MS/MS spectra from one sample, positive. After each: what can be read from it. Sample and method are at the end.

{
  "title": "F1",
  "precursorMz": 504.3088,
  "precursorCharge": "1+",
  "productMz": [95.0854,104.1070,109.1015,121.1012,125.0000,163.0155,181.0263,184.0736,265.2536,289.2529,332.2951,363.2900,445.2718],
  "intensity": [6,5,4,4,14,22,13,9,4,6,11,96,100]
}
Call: Composition C25H47NO7P+; not identified further. Confidence 1.00. Retention time: 452 s.
Peak assignments: 95.0854 = C7H11+; 104.1070 = C5H14NO+; 109.1015 = C8H13+; 121.1012 = C9H13+; 125.0000 = C2H6O4P+; 163.0155 = C5H8O4P+; 181.0263 = C5H10O5P+; 184.0736 = C5H15NO4P+; 265.2536 = C18H33O+; 289.2529 = C20H33O+; 332.2951 = C22H38NO+ loss of C3H9O6P; 363.2900 = C23H39O3+ loss of C2H8NO4P; 445.2718 = C23H42O6P+ loss of C2H5NO

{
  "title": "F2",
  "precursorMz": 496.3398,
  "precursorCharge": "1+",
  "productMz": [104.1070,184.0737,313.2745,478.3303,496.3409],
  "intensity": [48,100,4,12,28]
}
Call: lysophosphatidylcholine; LPC 16:0; C24H50NO7P; [M+H]+. Branching and the place of the chain on the backbone are not determined. Retention time: 454 s.
Peak assignments: 104.1070 = C5H14NO+; 184.0737 = C5H15NO4P+; 313.2745 = C19H37O3+ loss of C5H14NO4P; 478.3303 = C24H49NO6P+ loss of H2O; 496.3409 = C24H51NO7P+ precursor

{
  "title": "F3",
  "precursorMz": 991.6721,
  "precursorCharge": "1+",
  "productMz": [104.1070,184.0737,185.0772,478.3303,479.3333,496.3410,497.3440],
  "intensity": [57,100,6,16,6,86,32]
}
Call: Composition C48H101N2O14P2+; not identified further. Confidence 0.98. Retention time: 454 s.
Peak assignments: 104.1070 = C5H14NO+; 184.0737 = C5H15NO4P+

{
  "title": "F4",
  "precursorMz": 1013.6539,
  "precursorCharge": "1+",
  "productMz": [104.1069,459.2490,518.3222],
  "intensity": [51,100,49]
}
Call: Composition C48H100N2NaO14P2+; not identified further. Class: Glycerophospholipids. Confidence 0.99. Retention time: 457 s.
Peak assignments: 104.1069 = C5H14NO+

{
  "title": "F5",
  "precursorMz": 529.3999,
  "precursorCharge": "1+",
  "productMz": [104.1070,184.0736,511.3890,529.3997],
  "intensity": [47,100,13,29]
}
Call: The ion is best explained as C32H53N2O4+. Retention time: 464 s.
Peak assignments: 104.1070 = C5H14NO+; 184.0736 = C9H12O4+•; 511.3890 = C32H51N2O3+ loss of H2O; 529.3997 = C32H53N2O4+ precursor

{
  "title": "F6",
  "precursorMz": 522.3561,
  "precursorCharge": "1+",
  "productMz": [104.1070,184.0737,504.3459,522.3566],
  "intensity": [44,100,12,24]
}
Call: LPC 18:1, C26H52NO7P, [M+H]+; lysophosphatidylcholine by its class-specific fragments. Double-bond position and branching are not determined. Retention time: 465 s.
Peak assignments: 104.1070 = C5H14NO+; 184.0737 = C5H15NO4P+; 504.3459 = C26H51NO6P+ loss of H2O; 522.3566 = C26H53NO7P+ precursor

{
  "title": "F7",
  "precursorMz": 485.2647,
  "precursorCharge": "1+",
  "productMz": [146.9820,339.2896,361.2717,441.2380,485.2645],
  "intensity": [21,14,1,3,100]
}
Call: Ion C23H43NaO7P+, likely [M+Na]+ of C23H43O7P; structure open. Class: Glycerophospholipids. Confidence 0.95. Retention time: 472 s.
Peak assignments: 146.9820 = C2H5NaO4P+; 339.2896 = C21H39O3+ loss of C2H4NaO4P; 361.2717 = C21H38NaO3+ loss of C2H5O4P; 441.2380 = C21H39NaO6P+ loss of C2H4O; 485.2645 = C23H43NaO7P+ precursor
Candidates for C23H43O7P [M+Na]+, with the chance of each: 0.17 CCCCCCCCC=CCCCCCCCC(=O)OCC(O)COP1(=O)OCCO1 (in silico); 0.03 C=COP(=O)(O)OCC(O)COC(=O)CCCCCCCC=CCCCCCCCC (in silico); 0.80 not listed

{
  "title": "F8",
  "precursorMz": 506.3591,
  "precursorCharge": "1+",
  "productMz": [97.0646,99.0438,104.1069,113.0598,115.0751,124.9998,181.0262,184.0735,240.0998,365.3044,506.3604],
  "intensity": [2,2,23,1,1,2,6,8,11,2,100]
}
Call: [M+H]+ of LPC O-18:2, C26H52NO6P. Confidence 0.90. Retention time: 507 s.
Peak assignments: 97.0646 = C6H9O+; 99.0438 = C5H7O2+; 104.1069 = C5H14NO+; 113.0598 = C6H9O2+; 115.0751 = C6H11O2+; 124.9998 = C2H6O4P+; 181.0262 = C5H10O5P+; 184.0735 = C5H15NO4P+; 240.0998 = C8H19NO5P+; 365.3044 = C23H41O3+ loss of C3H12NO3P; 506.3604 = C26H53NO6P+ precursor

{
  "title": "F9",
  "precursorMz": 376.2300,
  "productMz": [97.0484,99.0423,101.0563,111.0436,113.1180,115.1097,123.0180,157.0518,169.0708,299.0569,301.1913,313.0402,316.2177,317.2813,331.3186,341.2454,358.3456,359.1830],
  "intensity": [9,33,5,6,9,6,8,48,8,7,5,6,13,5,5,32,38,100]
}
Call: Not annotated. Retention time: 521 s.

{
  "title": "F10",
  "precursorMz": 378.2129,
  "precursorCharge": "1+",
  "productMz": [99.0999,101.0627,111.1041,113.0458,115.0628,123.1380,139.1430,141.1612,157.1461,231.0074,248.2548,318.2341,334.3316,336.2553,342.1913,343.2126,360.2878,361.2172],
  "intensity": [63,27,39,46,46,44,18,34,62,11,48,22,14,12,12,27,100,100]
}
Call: Not annotated. Retention time: 545 s.

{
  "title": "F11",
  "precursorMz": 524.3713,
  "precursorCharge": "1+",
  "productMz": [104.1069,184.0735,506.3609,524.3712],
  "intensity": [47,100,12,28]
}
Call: Lipid: LPC 18:0 (C26H54NO7P, [M+H]+). Retention time: 548 s.
Peak assignments: 104.1069 = C5H14NO+; 184.0735 = C5H15NO4P+; 506.3609 = C26H53NO6P+ loss of H2O; 524.3712 = C26H55NO7P+ precursor

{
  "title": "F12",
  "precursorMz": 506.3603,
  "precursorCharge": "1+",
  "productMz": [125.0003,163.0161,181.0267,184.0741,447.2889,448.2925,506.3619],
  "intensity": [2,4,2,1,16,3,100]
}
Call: LPC O-18:2, C26H52NO6P, [M+H]+ (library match). Belongs to ether lysophosphatidylcholine. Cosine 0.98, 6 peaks. Retention time: 549 s.
Peak assignments: 125.0003 = C2H6O4P+; 163.0161 = C5H8O4P+; 181.0267 = C5H10O5P+; 184.0741 = C5H15NO4P+; 447.2889 = C23H44O6P+ loss of C3H9N; 506.3619 = C26H53NO6P+ precursor

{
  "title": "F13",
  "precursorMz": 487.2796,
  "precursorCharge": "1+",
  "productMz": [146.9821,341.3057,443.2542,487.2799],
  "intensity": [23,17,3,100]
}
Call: Ion C23H45NaO7P+, likely [M+Na]+ of C23H45O7P; structure open. Class: Glycerophospholipids. Confidence 0.90. Retention time: 551 s.
Peak assignments: 146.9821 = C2H5NaO4P+; 341.3057 = C21H41O3+ loss of C2H4NaO4P; 487.2799 = C23H45NaO7P+ precursor
Candidates for C23H45O7P [M+Na]+, with the chance of each: 0.19 CCCCCCCCCCCCCCCCCC(=O)OCC(O)COP1(=O)OCCO1 (in silico); 0.81 not listed

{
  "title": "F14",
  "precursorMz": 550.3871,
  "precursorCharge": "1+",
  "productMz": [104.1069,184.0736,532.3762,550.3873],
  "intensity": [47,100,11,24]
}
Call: Fragments are those of a lysophosphatidylcholine. Mass fits LPC 20:1, C28H56NO7P, as [M+H]+. Retention time: 561 s.
Peak assignments: 104.1069 = C5H14NO+; 184.0736 = C5H15NO4P+; 532.3762 = C28H55NO6P+ loss of H2O; 550.3873 = C28H57NO7P+ precursor

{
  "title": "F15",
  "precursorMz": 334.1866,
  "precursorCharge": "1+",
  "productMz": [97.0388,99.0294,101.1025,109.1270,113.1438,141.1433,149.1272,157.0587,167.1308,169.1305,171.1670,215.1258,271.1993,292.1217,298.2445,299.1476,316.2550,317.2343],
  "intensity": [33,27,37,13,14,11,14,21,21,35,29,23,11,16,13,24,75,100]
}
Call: No annotation. Retention time: 580 s.

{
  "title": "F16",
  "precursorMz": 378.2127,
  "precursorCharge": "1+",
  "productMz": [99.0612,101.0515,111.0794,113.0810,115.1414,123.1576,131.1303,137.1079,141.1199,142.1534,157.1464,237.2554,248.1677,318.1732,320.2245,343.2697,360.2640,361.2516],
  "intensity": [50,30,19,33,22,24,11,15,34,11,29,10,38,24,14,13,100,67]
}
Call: No confident match or formula. Retention time: 619 s.

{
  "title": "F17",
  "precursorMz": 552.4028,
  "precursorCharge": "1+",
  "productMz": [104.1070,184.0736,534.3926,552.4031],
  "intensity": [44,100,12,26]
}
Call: Fragments are those of a lysophosphatidylcholine. Mass fits LPC 20:0, C28H58NO7P, as [M+H]+. Retention time: 668 s.
Peak assignments: 104.1070 = C5H14NO+; 184.0736 = C5H15NO4P+; 534.3926 = C28H57NO6P+ loss of H2O; 552.4031 = C28H59NO7P+ precursor

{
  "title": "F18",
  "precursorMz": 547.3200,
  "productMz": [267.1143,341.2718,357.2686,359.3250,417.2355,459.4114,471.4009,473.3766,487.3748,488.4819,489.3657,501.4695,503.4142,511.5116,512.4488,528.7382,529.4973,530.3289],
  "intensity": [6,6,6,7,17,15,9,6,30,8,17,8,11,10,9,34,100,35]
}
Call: Not annotated. Retention time: 675 s.

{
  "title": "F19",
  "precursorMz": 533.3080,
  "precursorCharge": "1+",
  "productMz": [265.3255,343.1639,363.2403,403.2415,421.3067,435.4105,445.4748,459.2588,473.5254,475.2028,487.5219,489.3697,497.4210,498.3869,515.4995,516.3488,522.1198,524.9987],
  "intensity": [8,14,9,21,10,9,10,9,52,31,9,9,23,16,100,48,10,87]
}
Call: No annotation. Retention time: 779 s.

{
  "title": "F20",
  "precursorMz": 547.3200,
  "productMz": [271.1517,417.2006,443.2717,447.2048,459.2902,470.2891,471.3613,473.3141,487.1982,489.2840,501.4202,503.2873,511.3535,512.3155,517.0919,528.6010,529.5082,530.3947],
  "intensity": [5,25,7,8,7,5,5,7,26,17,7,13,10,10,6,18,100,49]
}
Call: Unassigned. Retention time: 798 s.

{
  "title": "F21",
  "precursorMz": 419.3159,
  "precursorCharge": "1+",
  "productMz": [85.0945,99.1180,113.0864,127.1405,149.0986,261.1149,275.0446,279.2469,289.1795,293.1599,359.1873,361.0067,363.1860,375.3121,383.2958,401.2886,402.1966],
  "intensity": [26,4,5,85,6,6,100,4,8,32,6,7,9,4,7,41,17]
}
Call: Not annotated. Retention time: 806 s.

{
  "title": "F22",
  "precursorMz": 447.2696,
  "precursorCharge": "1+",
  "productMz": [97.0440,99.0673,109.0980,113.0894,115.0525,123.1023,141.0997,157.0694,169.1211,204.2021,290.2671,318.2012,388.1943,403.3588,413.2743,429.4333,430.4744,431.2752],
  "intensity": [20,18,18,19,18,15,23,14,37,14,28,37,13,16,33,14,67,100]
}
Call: No annotation. Retention time: 815 s.

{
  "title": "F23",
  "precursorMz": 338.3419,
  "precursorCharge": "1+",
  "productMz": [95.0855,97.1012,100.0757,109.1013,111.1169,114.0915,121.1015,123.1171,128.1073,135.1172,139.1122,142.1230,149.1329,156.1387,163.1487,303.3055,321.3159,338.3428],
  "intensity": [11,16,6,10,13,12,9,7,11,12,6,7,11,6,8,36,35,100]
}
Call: [M+H]+ of FA 22:1 amide, C22H43NO; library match, given at the level the spectrum supports. Double-bond position and branching are not determined. Retention time: 841 s.
Peak assignments: 97.1012 = C7H13+; 109.1013 = C8H13+; 111.1169 = C8H15+; 114.0915 = C6H12NO+; 121.1015 = C9H13+; 123.1171 = C9H15+; 128.1073 = C7H14NO+; 135.1172 = C10H15+; 139.1122 = C9H15O+ loss of C13H29N; 142.1230 = C8H16NO+ loss of C14H28; 149.1329 = C11H17+ loss of C11H27NO; 156.1387 = C9H18NO+ loss of C13H26; 163.1487 = C12H19+ loss of C10H25NO; 303.3055 = C22H39+ loss of H2O + NH3; 321.3159 = C22H41O+ loss of NH3; 338.3428 = C22H44NO+ precursor

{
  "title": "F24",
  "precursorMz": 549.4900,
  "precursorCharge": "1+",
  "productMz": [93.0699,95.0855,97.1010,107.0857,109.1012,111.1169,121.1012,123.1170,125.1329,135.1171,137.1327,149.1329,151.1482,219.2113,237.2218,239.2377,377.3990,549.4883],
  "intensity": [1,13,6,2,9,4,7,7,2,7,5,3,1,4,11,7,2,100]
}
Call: Ion C35H65O4+, likely [M+H-H2O]+ of C35H66O5; structure open. Confidence 0.92. Retention time: 887 s.
Peak assignments: 93.0699 = C7H9+; 95.0855 = C7H11+; 97.1010 = C7H13+; 107.0857 = C8H11+; 109.1012 = C8H13+; 111.1169 = C8H15+; 121.1012 = C9H13+; 123.1170 = C9H15+; 125.1329 = C9H17+; 135.1171 = C10H15+; 137.1327 = C10H17+; 149.1329 = C11H17+; 151.1482 = C11H19+; 219.2113 = C16H27+; 237.2218 = C16H29O+; 239.2377 = C16H31O+; 549.4883 = C35H65O4+ precursor

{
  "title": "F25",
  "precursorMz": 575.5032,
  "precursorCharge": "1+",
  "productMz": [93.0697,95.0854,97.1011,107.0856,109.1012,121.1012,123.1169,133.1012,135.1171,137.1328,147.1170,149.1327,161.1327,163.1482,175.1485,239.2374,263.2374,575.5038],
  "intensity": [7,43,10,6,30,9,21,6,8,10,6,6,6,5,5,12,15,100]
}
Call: Composition C37H67O4+; not identified further. Class: Glycerolipids. Confidence 0.99. Retention time: 906 s.
Peak assignments: 93.0697 = C7H9+; 95.0854 = C7H11+; 97.1011 = C7H13+; 107.0856 = C8H11+; 109.1012 = C8H13+; 121.1012 = C9H13+; 123.1169 = C9H15+; 133.1012 = C10H13+; 135.1171 = C10H15+; 137.1328 = C10H17+; 147.1170 = C11H15+; 149.1327 = C11H17+; 161.1327 = C12H17+; 163.1482 = C12H19+; 175.1485 = C13H19+; 239.2374 = C16H31O+; 263.2374 = C18H31O+; 575.5038 = C37H67O4+ precursor

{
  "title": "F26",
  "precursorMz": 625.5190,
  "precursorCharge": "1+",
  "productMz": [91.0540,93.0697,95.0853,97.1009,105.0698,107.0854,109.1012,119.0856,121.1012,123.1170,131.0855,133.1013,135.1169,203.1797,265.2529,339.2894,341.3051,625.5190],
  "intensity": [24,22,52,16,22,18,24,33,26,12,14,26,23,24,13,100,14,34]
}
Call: Ion C41H69O4+, likely [M+H-H2O]+ of C41H70O5; structure open. Class: Glycerolipids. Confidence 0.98. Retention time: 940 s.
Peak assignments: 91.0540 = C7H7+; 93.0697 = C7H9+; 95.0853 = C7H11+; 97.1009 = C7H13+; 105.0698 = C8H9+; 107.0854 = C8H11+; 109.1012 = C8H13+; 119.0856 = C9H11+; 121.1012 = C9H13+; 123.1170 = C9H15+; 131.0855 = C10H11+; 133.1013 = C10H13+; 135.1169 = C10H15+; 203.1797 = C15H23+; 265.2529 = C18H33O+; 339.2894 = C21H39O3+; 341.3051 = C21H41O3+; 625.5190 = C41H69O4+ precursor

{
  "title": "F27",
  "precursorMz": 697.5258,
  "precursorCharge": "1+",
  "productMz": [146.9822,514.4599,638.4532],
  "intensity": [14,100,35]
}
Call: [M+Na]+ of SM 32:1;O2, C37H75N2O6P. Confidence 0.97. Retention time: 962 s.
Peak assignments: 146.9822 = C2H5NaO4P+; 638.4532 = C34H66NNaO6P+ loss of C3H9N

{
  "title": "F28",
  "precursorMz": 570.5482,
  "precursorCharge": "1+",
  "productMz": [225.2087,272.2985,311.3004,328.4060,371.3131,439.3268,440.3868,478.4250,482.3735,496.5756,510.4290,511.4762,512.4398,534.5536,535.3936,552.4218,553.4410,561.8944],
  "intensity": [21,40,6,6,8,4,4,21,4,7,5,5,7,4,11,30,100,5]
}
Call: Unassigned. Retention time: 978 s.

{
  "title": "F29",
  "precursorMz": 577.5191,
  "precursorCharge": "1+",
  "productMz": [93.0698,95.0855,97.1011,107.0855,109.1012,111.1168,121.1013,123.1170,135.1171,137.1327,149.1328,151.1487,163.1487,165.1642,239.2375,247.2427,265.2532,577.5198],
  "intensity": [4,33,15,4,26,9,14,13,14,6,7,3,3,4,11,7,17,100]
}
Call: Composition C37H69O4+; not identified further. Class: Glycerolipids. Confidence 1.00. Retention time: 1001 s.
Peak assignments: 93.0698 = C7H9+; 95.0855 = C7H11+; 97.1011 = C7H13+; 107.0855 = C8H11+; 109.1012 = C8H13+; 111.1168 = C8H15+; 121.1013 = C9H13+; 123.1170 = C9H15+; 135.1171 = C10H15+; 137.1327 = C10H17+; 149.1328 = C11H17+; 151.1487 = C11H19+; 163.1487 = C12H19+; 165.1642 = C12H21+; 239.2375 = C16H31O+; 247.2427 = C18H31+; 265.2532 = C18H33O+; 577.5198 = C37H69O4+ precursor

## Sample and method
Mass spectrometer: LTQ Velos ETD
Method: LC-MS/MS lipidomics, positive mode
Run type: pooled QC
Project: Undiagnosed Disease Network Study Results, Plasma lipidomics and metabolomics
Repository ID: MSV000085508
